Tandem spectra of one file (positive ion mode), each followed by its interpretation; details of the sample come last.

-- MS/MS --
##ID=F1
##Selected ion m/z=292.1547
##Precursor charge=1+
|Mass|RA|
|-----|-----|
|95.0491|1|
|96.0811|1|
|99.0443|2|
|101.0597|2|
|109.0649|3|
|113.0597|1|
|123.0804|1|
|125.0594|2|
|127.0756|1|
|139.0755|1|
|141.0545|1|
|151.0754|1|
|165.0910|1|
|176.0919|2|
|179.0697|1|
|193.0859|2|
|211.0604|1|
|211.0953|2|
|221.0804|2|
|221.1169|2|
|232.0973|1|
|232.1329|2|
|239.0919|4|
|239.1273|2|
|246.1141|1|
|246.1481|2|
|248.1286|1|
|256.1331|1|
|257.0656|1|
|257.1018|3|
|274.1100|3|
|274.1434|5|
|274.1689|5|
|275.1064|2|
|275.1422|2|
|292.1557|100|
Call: Ion formula C16H22NO4+; adduct and structure open. RT = 2.1 min.
Fragment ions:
95.0491 = C6H7O+
96.0811 = C6H10N+
99.0443 = C5H7O2+
101.0597 = C5H9O2+
109.0649 = C7H9O+
113.0597 = C6H9O2+
125.0594 = C7H9O2+
127.0756 = C7H11O2+
139.0755 = C8H11O2+
141.0545 = C7H9O3+
151.0754 = C9H11O2+
165.0910 = C10H13O2+
176.0919 = C7H14NO4+
179.0697 = C10H11O3+
193.0859 = C11H13O3+
221.0804 = C12H13O4+
221.1169 = C13H17O3+
232.0973 = C13H14NO3+
232.1329 = C14H18NO2+
239.1273 = C13H19O4+
246.1481 = C15H20NO2+
248.1286 = C14H18NO3+
256.1331 = C16H18NO2+
274.1434 = C16H20NO3+
292.1557 = C16H22NO4+ (precursor)
Structure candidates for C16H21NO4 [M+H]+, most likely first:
4-cyano-4-(3,4-dimethoxyphenyl)-5-methylhexanoic acid, COc1ccc(C(C#N)(CCC(=O)O)C(C)C)cc1OC, p=11%
other, p=89%

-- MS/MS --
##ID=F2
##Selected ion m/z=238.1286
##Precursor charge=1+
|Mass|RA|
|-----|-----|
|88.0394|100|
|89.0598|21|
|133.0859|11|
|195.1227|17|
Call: Ion formula C9H20NO6+; adduct and structure open. Class: Carboxylic acids and derivatives. RT = 2.1 min.
Fragment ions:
88.0394 = C3H6NO2+
89.0598 = C4H9O2+
195.1227 = C8H19O5+

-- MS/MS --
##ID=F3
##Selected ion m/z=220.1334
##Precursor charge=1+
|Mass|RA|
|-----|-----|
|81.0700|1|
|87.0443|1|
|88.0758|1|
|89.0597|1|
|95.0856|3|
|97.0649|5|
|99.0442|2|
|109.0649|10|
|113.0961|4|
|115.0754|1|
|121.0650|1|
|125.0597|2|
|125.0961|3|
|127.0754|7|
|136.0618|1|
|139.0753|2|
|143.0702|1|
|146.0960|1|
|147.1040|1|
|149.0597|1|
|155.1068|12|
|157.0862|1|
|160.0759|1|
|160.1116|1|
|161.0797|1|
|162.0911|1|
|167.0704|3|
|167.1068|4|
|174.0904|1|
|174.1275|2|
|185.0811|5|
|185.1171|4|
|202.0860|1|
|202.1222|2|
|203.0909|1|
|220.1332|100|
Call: Ion formula C13H18NO2+; adduct and structure open. RT = 2.2 min.
Fragment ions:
81.0700 = C6H9+
87.0443 = C4H7O2+
88.0758 = C4H10NO+
95.0856 = C7H11+
97.0649 = C6H9O+
99.0442 = C5H7O2+
109.0649 = C7H9O+
113.0961 = C7H13O+
115.0754 = C6H11O2+
121.0650 = C8H9O+
125.0597 = C7H9O2+
125.0961 = C8H13O+
127.0754 = C7H11O2+
139.0753 = C8H11O2+
146.0960 = C10H12N+
149.0597 = C9H9O2+
155.1068 = C9H15O2+
160.0759 = C10H10NO+
160.1116 = C11H14N+
162.0911 = C10H12NO+
167.1068 = C10H15O2+
174.0904 = C11H12NO+
174.1275 = C12H16N+
202.1222 = C13H16NO+
220.1332 = C13H18NO2+ (precursor)

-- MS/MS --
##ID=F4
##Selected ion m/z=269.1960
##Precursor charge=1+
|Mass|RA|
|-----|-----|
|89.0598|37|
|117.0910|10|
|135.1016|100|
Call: Ion formula C12H29O6+; adduct and structure open. Class: Organooxygen compounds. RT = 2.3 min.
Fragment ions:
89.0598 = C4H9O2+
117.0910 = C6H13O2+
135.1016 = C6H15O3+

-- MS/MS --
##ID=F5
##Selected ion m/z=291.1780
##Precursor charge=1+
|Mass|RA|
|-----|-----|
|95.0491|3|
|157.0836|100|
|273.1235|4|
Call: Ion formula C12H28NaO6+; adduct and structure open. RT = 2.3 min.
Fragment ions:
157.0836 = C6H14NaO3+

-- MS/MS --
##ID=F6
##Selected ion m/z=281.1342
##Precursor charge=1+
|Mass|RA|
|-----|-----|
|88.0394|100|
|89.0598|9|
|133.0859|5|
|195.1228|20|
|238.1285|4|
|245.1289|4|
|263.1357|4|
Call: Likely formula C10H20N2O7 ([M+H]+, ion C10H21N2O7+). Class: Carboxylic acids and derivatives. RT = 2.6 min.
Fragment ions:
88.0394 = C3H6NO2+
89.0598 = C4H9O2+
195.1228 = C8H19O5+
Structure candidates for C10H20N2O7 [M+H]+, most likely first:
2-[2-[2-(2-carbamoyloxyethoxy)ethoxy]ethoxy]ethyl carbamate, NC(=O)OCCOCCOCCOCCOC(N)=O, p=35%
NC(=O)NC(=O)OCCOCCOCCOCCO (in silico), p=12%
other, p=53%

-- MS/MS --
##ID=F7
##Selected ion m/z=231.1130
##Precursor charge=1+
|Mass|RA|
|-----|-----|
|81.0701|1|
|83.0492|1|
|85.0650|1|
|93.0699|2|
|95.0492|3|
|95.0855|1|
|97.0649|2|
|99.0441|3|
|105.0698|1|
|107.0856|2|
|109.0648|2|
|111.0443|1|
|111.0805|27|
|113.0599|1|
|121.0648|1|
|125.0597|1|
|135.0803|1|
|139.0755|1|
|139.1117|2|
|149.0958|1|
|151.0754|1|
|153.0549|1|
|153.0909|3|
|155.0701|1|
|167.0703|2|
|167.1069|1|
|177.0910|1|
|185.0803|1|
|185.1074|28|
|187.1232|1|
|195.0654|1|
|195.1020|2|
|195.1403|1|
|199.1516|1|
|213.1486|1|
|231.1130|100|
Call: Likely formula C13H14N2O2 ([M+H]+, ion C13H15N2O2+). RT = 2.7 min.
Fragment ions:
81.0701 = C6H9+
83.0492 = C5H7O+
85.0650 = C5H9O+
93.0699 = C7H9+
95.0492 = C6H7O+
95.0855 = C7H11+
97.0649 = C6H9O+
99.0441 = C5H7O2+
107.0856 = C8H11+
109.0648 = C7H9O+
111.0805 = C7H11O+
121.0648 = C8H9O+
125.0597 = C7H9O2+
139.0755 = C8H11O2+
149.0958 = C10H13O+
151.0754 = C9H11O2+
153.0909 = C9H13O2+
185.1074 = C12H13N2+
231.1130 = C13H15N2O2+ (precursor)

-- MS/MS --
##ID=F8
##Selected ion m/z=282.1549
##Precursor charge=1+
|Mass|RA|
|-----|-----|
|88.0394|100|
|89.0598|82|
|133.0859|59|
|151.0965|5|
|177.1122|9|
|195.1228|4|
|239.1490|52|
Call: Ion formula C11H24NO7+; adduct and structure open. Class: Carboxylic acids and derivatives. RT = 2.8 min.
Fragment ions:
88.0394 = C3H6NO2+
89.0598 = C4H9O2+
151.0965 = C6H15O4+
177.1122 = C8H17O4+
195.1228 = C8H19O5+
239.1490 = C10H23O6+

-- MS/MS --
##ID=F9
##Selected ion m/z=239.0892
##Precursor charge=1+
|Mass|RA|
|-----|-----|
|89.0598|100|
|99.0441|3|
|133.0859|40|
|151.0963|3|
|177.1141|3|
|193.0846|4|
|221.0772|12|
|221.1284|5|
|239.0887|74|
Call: Likely formula C10H16O5 ([M+Na]+, ion C10H16NaO5+). RT = 2.8 min.
Fragment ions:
89.0598 = C4H9O2+
239.0887 = C10H16NaO5+ (precursor)

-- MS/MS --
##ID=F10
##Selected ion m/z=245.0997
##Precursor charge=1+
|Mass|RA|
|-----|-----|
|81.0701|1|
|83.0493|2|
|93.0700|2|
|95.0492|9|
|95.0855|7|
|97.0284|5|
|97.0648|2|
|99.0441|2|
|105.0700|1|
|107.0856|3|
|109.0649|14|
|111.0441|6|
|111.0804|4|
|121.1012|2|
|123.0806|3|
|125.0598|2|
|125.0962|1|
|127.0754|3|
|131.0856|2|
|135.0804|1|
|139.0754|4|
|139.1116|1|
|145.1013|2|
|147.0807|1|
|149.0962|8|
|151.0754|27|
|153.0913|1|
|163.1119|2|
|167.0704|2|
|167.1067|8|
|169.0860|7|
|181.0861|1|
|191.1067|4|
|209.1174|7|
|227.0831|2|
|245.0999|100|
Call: Likely formula C9H18O6 ([M+Na]+, ion C9H18NaO6+). Another ion of the same compound would help confirm this. RT = 2.8 min.
Fragment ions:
81.0701 = C6H9+
83.0493 = C5H7O+
93.0700 = C7H9+
95.0492 = C6H7O+
95.0855 = C7H11+
97.0284 = C5H5O2+
97.0648 = C6H9O+
99.0441 = C5H7O2+
105.0700 = C8H9+
107.0856 = C8H11+
109.0649 = C7H9O+
111.0441 = C6H7O2+
111.0804 = C7H11O+
125.0598 = C7H9O2+
125.0962 = C8H13O+
127.0754 = C7H11O2+
139.0754 = C8H11O2+
151.0754 = C9H11O2+
153.0913 = C9H13O2+
167.0704 = C9H11O3+
169.0860 = C9H13O3+
245.0999 = C9H18NaO6+ (precursor)

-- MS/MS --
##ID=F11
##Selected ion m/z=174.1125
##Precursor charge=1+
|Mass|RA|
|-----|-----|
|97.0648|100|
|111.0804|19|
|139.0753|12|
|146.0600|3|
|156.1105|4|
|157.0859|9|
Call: Likely formula C8H12O3 ([M+NH4]+, ion C8H16NO3+). RT = 2.9 min.
Fragment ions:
97.0648 = C6H9O+
111.0804 = C7H11O+
139.0753 = C8H11O2+
157.0859 = C8H13O3+

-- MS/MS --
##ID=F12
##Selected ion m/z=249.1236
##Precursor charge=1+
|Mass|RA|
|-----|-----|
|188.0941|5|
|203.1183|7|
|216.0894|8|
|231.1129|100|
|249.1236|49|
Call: Likely formula C13H16N2O3 ([M+H]+, ion C13H17N2O3+). RT = 3.0 min.
Fragment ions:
203.1183 = C12H15N2O+
231.1129 = C13H15N2O2+
249.1236 = C13H17N2O3+ (precursor)

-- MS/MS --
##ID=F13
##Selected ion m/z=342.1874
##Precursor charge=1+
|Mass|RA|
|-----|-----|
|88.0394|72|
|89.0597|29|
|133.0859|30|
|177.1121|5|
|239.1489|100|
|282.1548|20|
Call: Ion formula probably C12H28N3O8+. RT = 3.1 min.
Fragment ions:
88.0394 = C3H6NO2+
89.0597 = C4H9O2+
177.1121 = C8H17O4+
239.1489 = C10H23O6+
282.1548 = C11H24NO7+

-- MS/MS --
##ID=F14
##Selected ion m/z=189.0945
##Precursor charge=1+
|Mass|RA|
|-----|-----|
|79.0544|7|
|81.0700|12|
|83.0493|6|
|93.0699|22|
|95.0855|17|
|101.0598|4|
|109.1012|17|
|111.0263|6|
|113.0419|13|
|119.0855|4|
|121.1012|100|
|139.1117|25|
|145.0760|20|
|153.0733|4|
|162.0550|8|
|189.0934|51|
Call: Ion formula C9H17O2S+; adduct and structure open. RT = 3.3 min.
Fragment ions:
79.0544 = C6H7+
81.0700 = C6H9+
83.0493 = C5H7O+
93.0699 = C7H9+
95.0855 = C7H11+
109.1012 = C8H13+
111.0263 = C6H7S+
113.0419 = C6H9S+
119.0855 = C9H11+
139.1117 = C9H15O+
153.0733 = C9H13S+
189.0934 = C9H17O2S+ (precursor)

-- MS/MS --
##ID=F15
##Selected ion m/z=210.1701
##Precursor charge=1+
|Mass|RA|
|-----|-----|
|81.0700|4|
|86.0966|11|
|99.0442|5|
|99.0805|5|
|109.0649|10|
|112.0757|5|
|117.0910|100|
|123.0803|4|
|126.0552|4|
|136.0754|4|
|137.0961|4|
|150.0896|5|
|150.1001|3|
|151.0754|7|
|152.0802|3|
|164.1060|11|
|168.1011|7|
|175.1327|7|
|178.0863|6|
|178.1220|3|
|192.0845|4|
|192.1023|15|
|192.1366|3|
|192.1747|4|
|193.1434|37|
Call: Likely formula C9H20O4 ([M+NH4]+, ion C9H24NO4+). Class: Organooxygen compounds. RT = 3.5 min.
Fragment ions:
99.0442 = C5H7O2+
99.0805 = C6H11O+
109.0649 = C7H9O+
117.0910 = C6H13O2+
175.1327 = C9H19O3+
193.1434 = C9H21O4+
Structure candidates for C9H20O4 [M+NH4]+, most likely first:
1-[2-(2-hydroxypropoxy)propoxy]propan-2-ol, CC(O)COCC(C)OCC(C)O, p=12%
3-[3-(3-hydroxypropoxy)propoxy]propan-1-ol, OCCCOCCCOCCCO, p=8%
other, p=80%

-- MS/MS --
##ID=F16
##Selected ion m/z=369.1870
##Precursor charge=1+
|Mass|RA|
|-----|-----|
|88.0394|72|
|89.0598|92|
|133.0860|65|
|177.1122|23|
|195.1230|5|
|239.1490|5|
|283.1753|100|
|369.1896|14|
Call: The ion is best explained as C14H29N2O9+. RT = 3.5 min.
Fragment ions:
88.0394 = C3H6NO2+
89.0598 = C4H9O2+
177.1122 = C8H17O4+
195.1230 = C8H19O5+
239.1490 = C10H23O6+
283.1753 = C12H27O7+
369.1896 = C14H29N2O9+ (precursor)

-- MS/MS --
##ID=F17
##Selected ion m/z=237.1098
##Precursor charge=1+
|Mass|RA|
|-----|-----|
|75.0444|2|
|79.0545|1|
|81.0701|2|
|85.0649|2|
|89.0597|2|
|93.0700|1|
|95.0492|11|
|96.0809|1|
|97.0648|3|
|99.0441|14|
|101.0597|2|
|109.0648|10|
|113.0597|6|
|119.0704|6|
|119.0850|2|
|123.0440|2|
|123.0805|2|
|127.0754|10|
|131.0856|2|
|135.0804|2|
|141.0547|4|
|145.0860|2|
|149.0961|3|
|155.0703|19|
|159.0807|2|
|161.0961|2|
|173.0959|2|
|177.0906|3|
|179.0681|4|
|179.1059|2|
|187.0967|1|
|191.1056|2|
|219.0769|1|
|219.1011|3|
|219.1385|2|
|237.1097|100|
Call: Ion formula C11H18NaO4+; adduct and structure open. Another ion of the same compound would help confirm this. RT = 3.6 min.
Fragment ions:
75.0444 = C3H7O2+
79.0545 = C6H7+
81.0701 = C6H9+
85.0649 = C5H9O+
89.0597 = C4H9O2+
93.0700 = C7H9+
95.0492 = C6H7O+
97.0648 = C6H9O+
99.0441 = C5H7O2+
101.0597 = C5H9O2+
109.0648 = C7H9O+
113.0597 = C6H9O2+
119.0704 = C5H11O3+
119.0850 = C9H11+
123.0440 = C7H7O2+
127.0754 = C7H11O2+
131.0856 = C10H11+
141.0547 = C7H9O3+
145.0860 = C7H13O3+
149.0961 = C10H13O+
155.0703 = C8H11O3+
159.0807 = C11H11O+
161.0961 = C11H13O+
177.0906 = C11H13O2+
179.0681 = C8H12NaO3+
179.1059 = C11H15O2+
187.0967 = C9H15O4+
237.1097 = C11H18NaO4+ (precursor)

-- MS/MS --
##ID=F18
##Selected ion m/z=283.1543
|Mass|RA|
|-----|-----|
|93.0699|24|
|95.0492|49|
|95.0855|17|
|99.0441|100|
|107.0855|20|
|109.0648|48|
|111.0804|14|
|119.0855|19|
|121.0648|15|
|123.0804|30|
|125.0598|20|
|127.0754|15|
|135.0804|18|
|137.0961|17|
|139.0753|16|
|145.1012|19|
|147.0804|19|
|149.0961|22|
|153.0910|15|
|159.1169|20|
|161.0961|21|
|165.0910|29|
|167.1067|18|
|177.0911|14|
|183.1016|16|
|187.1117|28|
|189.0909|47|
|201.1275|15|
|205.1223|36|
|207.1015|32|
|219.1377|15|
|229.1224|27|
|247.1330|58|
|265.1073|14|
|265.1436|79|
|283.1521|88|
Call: No confident match or formula. RT = 3.7 min

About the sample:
Source given for the study: environmental samples
MS platform: Q Exactive
Preparation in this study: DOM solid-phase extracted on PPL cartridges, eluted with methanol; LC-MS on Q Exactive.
This injection: setting: water depth 12 m; material: seawater dissolved organic matter (PPL extract); extract: PPL solid-phase extraction, methanol
Dataset: DOM - Patagonia Fjord
